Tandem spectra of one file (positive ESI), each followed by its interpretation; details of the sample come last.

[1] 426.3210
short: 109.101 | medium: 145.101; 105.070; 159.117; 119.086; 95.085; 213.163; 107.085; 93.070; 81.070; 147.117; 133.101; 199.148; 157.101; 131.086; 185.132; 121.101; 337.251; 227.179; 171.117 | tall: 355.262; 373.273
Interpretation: Putatively cholic acid (C24H40O5, [M+NH4]+): CC(CCC(=O)O)C1CCC2C3C(O)CC4CC(O)CCC4(C)C3CC(O)C12C. Retention time: 6.2 min.
Assigned peaks: 81.070 C6H9+ | 93.070 C7H9+ | 95.085 C7H11+ | 105.070 C8H9+ | 107.085 C8H11+ | 109.101 C8H13+ | 119.086 C9H11+ | 121.101 C9H13+ | 131.086 C10H11+ | 133.101 C10H13+ | 145.101 C11H13+ | 147.117 C11H15+ | 157.101 C12H13+ | 159.117 C12H15+ | 171.117 C13H15+ | 185.132 C14H17+ | 199.148 C15H19+ | 213.163 C16H21+ | 227.179 C17H23+ | 337.251 C24H33O+ (loss of H11NO4) | 355.262 C24H35O2+ (loss of H9NO3) | 373.273 C24H37O3+ (loss of 2 H2O + NH3)

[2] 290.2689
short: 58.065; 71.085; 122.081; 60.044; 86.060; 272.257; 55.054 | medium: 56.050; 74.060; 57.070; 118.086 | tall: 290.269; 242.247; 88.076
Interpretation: Ion formula C16H36NO3+; adduct and structure open. Class: Organonitrogen compounds. Retention time: 6.2 min.
Assigned peaks: 56.050 C3H6N+ | 57.070 C4H9+ | 58.065 C3H8N+ | 60.044 C2H6NO+ | 71.085 C5H11+ | 74.060 C3H8NO+ | 86.060 C4H8NO+ | 88.076 C4H10NO+ | 118.086 C5H12NO2+ | 122.081 C4H12NO3+ | 242.247 C15H32NO+ (loss of CH4O2) | 290.269 C16H36NO3+ precursor

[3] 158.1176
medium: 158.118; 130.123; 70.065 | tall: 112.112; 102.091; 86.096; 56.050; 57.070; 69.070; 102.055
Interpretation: Ion C8H16NO2+, likely [M+H]+ of C8H15NO2; structure open. Retention time: 6.2 min.
Assigned peaks: 56.050 C3H6N+ | 57.070 C4H9+ | 69.070 C5H9+ (loss of C3H7NO2) | 70.065 C4H8N+ (loss of C4H8O2) | 86.096 C5H12N+ (loss of C3H4O2) | 102.055 C4H8NO2+ (loss of C4H8) | 102.091 C5H12NO+ (loss of C3H4O) | 112.112 C7H14N+ (loss of CH2O2) | 130.123 C7H16NO+ (loss of CO) | 158.118 C8H16NO2+ precursor

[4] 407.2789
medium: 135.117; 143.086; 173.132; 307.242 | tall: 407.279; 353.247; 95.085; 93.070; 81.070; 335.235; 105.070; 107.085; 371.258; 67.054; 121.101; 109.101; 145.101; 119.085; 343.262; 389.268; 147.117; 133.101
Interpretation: Ion C24H39O5+, likely [M+H]+ of C24H38O5; structure open. Class: Steroids and steroid derivatives. Retention time: 6.2 min.
Possible structures for C24H38O5 [M+H]+ (probability): CC(CCC(=O)O)C1CCC2C3C(=O)C(O)C4CC(O)CCC4(C)C3CCC12C, p=14% | 3alpha,12beta-Dihydroxy-11-oxo-5beta-cholan-24-oic Acid, CC(CCC(=O)O)C1CCC2C3CCC4CC(O)CCC4(C)C3C(=O)C(O)C12C, p=6% | 7-Ketodeoxycholic acid, CC(CCC(=O)O)C1CCC2C3C(=O)CC4CC(O)CCC4(C)C3CC(O)C12C, p=4% | CC(CCC(=O)O)C1CCC2C3CCC4CC(O)CCC4(C)C3CC(=O)OC12C, p=4% | not listed, p=72%
Assigned peaks: 67.054 C5H7+ | 81.070 C6H9+ | 93.070 C7H9+ | 95.085 C7H11+ | 105.070 C8H9+ | 107.085 C8H11+ | 109.101 C8H13+ | 119.085 C9H11+ | 121.101 C9H13+ | 133.101 C10H13+ | 135.117 C10H15+ | 143.086 C11H11+ | 145.101 C11H13+ | 147.117 C11H15+ | 173.132 C13H17+ | 307.242 C23H31+ | 335.235 C24H31O+ (loss of H8O4) | 343.262 C23H35O2+ (loss of CH2O2 + H2O) | 353.247 C24H33O2+ (loss of 3 H2O) | 371.258 C24H35O3+ (loss of 2 H2O) | 389.268 C24H37O4+ (loss of H2O) | 407.279 C24H39O5+ precursor

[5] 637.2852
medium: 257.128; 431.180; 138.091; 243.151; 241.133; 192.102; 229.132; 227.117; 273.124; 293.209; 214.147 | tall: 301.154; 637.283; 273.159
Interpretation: Unassigned. Retention time: 6.2 min.

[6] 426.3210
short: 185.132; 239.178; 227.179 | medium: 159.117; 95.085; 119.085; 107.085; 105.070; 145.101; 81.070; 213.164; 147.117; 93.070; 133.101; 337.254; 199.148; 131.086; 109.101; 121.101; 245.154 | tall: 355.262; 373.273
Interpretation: cholic acid, C24H40O5, [M+NH4]+, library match (level 2). SMILES CC(CCC(=O)O)C1CCC2C3C(O)CC4CC(O)CCC4(C)C3CC(O)C12C Isomers are not excluded. Belongs to Lipids and lipid-like molecules / Steroids and steroid derivatives. Retention time: 6.2 min.
Assigned peaks: 81.070 C6H9+ | 93.070 C7H9+ | 95.085 C7H11+ | 105.070 C8H9+ | 107.085 C8H11+ | 109.101 C8H13+ | 119.085 C9H11+ | 121.101 C9H13+ | 131.086 C10H11+ | 133.101 C10H13+ | 145.101 C11H13+ | 147.117 C11H15+ | 159.117 C12H15+ | 185.132 C14H17+ | 199.148 C15H19+ | 213.164 C16H21+ | 227.179 C17H23+ | 337.254 C24H33O+ (loss of H11NO4) | 355.262 C24H35O2+ (loss of H9NO3) | 373.273 C24H37O3+ (loss of 2 H2O + NH3)

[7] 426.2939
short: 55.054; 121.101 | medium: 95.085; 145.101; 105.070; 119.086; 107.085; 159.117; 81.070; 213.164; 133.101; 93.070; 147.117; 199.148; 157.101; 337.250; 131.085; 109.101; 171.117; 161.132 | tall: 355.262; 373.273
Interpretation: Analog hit: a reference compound | CC(=O)NNC1CCC2(C)C(C1)CC(O)C1C2CC(O)C2(C)C(C(C)CCC(=O)O)CCC12 | [M+NH4]+ | delta -56.0626 | -C4H8. (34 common, 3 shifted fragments) That gives C22H36N2O5 ([M+NH4]+). Treat the relationship as a lead only. Retention time: 6.3 min.
Assigned peaks: 81.070 C6H9+ | 93.070 C7H9+ | 95.085 C7H11+ | 105.070 C8H9+ | 107.085 C8H11+ | 109.101 C8H13+ | 119.086 C9H11+ | 121.101 C9H13+ | 131.085 C10H11+ | 133.101 C10H13+ | 145.101 C11H13+ | 147.117 C11H15+ | 157.101 C12H13+ | 159.117 C12H15+ | 161.132 C12H17+ | 171.117 C13H15+ | 199.148 C15H19+ | 213.164 C16H21+ | 355.262 C22H33N3O+• | 373.273 C22H35N3O2+•

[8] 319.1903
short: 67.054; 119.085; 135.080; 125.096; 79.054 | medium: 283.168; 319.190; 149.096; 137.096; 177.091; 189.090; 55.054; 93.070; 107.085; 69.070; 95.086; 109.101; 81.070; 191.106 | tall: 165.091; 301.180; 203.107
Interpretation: Ion C19H27O4+, likely [M+H]+ of C19H26O4; structure open. Retention time: 6.3 min.
Possible structures for C19H26O4 [M+H]+ (probability): Cc1c(C)c2c(c(C)c1O)C=CC(C)(CCCC(C)C(=O)O)O2 (in silico), p=12% | not listed, p=88%
Assigned peaks: 55.054 C4H7+ | 67.054 C5H7+ | 69.070 C5H9+ | 79.054 C6H7+ | 81.070 C6H9+ | 93.070 C7H9+ | 95.086 C7H11+ | 107.085 C8H11+ | 109.101 C8H13+ | 119.085 C9H11+ | 125.096 C8H13O+ | 135.080 C9H11O+ | 137.096 C9H13O+ | 149.096 C10H13O+ | 165.091 C10H13O2+ | 177.091 C11H13O2+ | 189.090 C12H13O2+ | 191.106 C12H15O2+ | 203.107 C13H15O2+ | 283.168 C19H23O2+ (loss of 2 H2O) | 301.180 C19H25O3+ (loss of H2O) | 319.190 C19H27O4+ precursor

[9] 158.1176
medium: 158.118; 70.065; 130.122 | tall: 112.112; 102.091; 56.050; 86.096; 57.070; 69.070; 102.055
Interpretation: Ion C8H16NO2+, likely [M+H]+ of C8H15NO2; structure open. Retention time: 6.3 min.
Possible structures for C8H15NO2 [M+H]+ (probability): 2-(ethenylamino)-4-methylpentanoic acid, C=CNC(CC(C)C)C(=O)O, p=13% | 2-methyl-4-(2-methylpropyl)-1,3-oxazolidin-5-one, CC(C)CC1NC(C)OC1=O, p=4% | not listed, p=83%
Assigned peaks: 56.050 C3H6N+ | 57.070 C4H9+ | 69.070 C5H9+ (loss of C3H7NO2) | 70.065 C4H8N+ (loss of C4H8O2) | 86.096 C5H12N+ (loss of C3H4O2) | 102.055 C4H8NO2+ (loss of C4H8) | 102.091 C5H12NO+ (loss of C3H4O) | 112.112 C7H14N+ (loss of CH2O2) | 130.122 C7H16NO+ (loss of CO) | 158.118 C8H16NO2+ precursor

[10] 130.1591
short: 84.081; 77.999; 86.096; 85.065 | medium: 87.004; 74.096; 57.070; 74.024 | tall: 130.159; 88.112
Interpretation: Ion formula C8H20N+; adduct and structure open. Class: Organonitrogen compounds. Retention time: 6.3 min.
Assigned peaks: 57.070 C4H9+ (loss of C4H11N) | 74.096 C4H12N+ (loss of C4H8) | 88.112 C5H14N+ (loss of C3H6) | 130.159 C8H20N+ precursor

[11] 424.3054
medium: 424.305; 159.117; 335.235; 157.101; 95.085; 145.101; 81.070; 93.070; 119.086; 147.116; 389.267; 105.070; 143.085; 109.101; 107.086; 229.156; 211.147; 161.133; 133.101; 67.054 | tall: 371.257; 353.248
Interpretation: [M+NH4]+ of C24H38O5. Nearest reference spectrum 3-Dehydrocholic acid, CC(CCC(=O)O)C1CCC2C3C(O)CC4CC(=O)CCC4(C)C3CC(O)C12C; the fit is partial, so an isomer is as likely. Belongs to Lipids and lipid-like molecules / Steroids and steroid derivatives. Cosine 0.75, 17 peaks. Retention time: 6.3 min.
Assigned peaks: 67.054 C5H7+ | 81.070 C6H9+ | 93.070 C7H9+ | 95.085 C7H11+ | 105.070 C8H9+ | 107.086 C8H11+ | 119.086 C9H11+ | 133.101 C10H13+ | 143.085 C11H11+ | 145.101 C11H13+ | 147.116 C11H15+ | 157.101 C12H13+ | 159.117 C12H15+ | 211.147 C16H19+ | 335.235 C24H31O+ (loss of H11NO4) | 353.248 C24H33O2+ (loss of H9NO3) | 371.257 C24H35O3+ (loss of 2 H2O + NH3) | 424.305 C24H42NO5+ precursor

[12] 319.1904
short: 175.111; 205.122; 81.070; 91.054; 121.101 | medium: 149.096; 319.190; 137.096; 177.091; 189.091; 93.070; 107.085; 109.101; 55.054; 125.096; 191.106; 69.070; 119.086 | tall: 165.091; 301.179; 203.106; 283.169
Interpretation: Ion formula C19H27O4+; adduct and structure open. Retention time: 6.3 min.
Assigned peaks: 55.054 C4H7+ | 69.070 C5H9+ | 81.070 C6H9+ | 91.054 C7H7+ | 93.070 C7H9+ | 107.085 C8H11+ | 109.101 C8H13+ | 119.086 C9H11+ | 121.101 C9H13+ | 125.096 C8H13O+ | 137.096 C9H13O+ | 149.096 C10H13O+ | 165.091 C10H13O2+ | 175.111 C12H15O+ | 177.091 C11H13O2+ | 189.091 C12H13O2+ | 191.106 C12H15O2+ | 203.106 C13H15O2+ | 205.122 C13H17O2+ | 283.169 C19H23O2+ (loss of 2 H2O) | 301.179 C19H25O3+ (loss of H2O) | 319.190 C19H27O4+ precursor

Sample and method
Organism: Mus musculus
Acquired on: Q Exactive
Project: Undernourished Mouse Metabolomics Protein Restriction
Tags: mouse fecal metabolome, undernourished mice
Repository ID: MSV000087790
